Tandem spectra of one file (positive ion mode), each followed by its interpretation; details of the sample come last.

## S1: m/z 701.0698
232.9848	12
287.1000	100	C9H19O10+
288.1028	18
309.0801	8
325.0445	8
343.0580	6
497.0912	4
513.0632	5
531.0684	7
Call: Level 4: C21H23F3O23 | [M+H]+. RT = 127 s

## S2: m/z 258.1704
85.0282	100	C4H5O2+ (loss of C9H19NO2)
86.0313	11
97.0657	4	C6H9O+ (loss of C7H15NO3)
107.0491	5	C7H7O+ (loss of C6H17NO3)
115.0806	5
130.0686	16
144.1023	11	C7H14NO2+ (loss of C6H10O2)
157.0506	6	C7H9O4+ (loss of C6H15N)
199.0966	22	C10H15O4+ (loss of C3H9N)
258.1707	18	C13H24NO4+ (precursor)
Call: Fragments are those of a acylcarnitine. Mass fits CAR 6:1, C13H23NO4, as [M+H]+. RT = 151 s

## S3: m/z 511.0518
255.0653	100	C15H11O4+
256.0693	17
335.0219	38
336.0255	11
337.0358	4
Call: Likely formula C21H18O13S ([M+H]+, ion C21H19O13S+). RT = 153 s.
Structure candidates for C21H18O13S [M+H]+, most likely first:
Daidzein 7-glucuronide-4'-sulfate, O=C(O)C1OC(Oc2ccc3c(=O)c(-c4ccc(OS(=O)(=O)O)cc4)coc3c2)C(O)C(O)C1O: 0.23
Daidzein 4'-glucuronide-7-sulfate, O=C(O)C1OC(Oc2ccc(-c3coc4cc(OS(=O)(=O)O)ccc4c3=O)cc2)C(O)C(O)C1O: 0.06
not listed: 0.71

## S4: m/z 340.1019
85.0292	7	C4H5O2+
136.0751	4	C8H10NO+
141.0186	11	C6H5O4+ (loss of C9H13NO4)
146.0600	4	C9H8NO+ (loss of C6H10O7)
164.0712	100	C9H10NO2+ (loss of C6H8O6)
165.0747	11
Call: Likely formula C15H17NO8 ([M+H]+, ion C15H18NO8+). Class: Organooxygen compounds. RT = 166 s

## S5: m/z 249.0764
91.0541	13	C7H7+ (loss of C6H6O5)
105.0699	8	C8H9+ (loss of C5H4O5)
115.0550	11	C9H7+ (loss of C4H6O5)
117.0704	27	C9H9+ (loss of C4H4O5)
119.0861	12	C9H11+ (loss of C4H2O5)
121.0658	7	C8H9O+ (loss of C5H4O4)
128.0629	6
129.0701	34	C10H9+ (loss of C3H4O5)
130.0744	5
145.0655	100	C10H9O+ (loss of C3H4O4)
146.0664	7
147.0794	13	C10H11O+ (loss of C3H2O4)
157.0658	35	C11H9O+ (loss of C2H4O4)
173.0604	22	C11H9O2+ (loss of C2H4O3)
174.0671	15
175.0759	6	C11H11O2+ (loss of C2H2O3)
185.0605	56	C12H9O2+ (loss of CH2O2 + H2O)
186.0645	6
Call: Likely formula C13H12O5 ([M+H]+, ion C13H13O5+). RT = 170 s

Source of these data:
Sample origin: Homo sapiens
Instrument: maXis
Material: urine
Clinical group: pregnant
Method: C18 RP-UHPLC, positive, Bruker maXis Impact
Treatment: before probiotic supplement
Study: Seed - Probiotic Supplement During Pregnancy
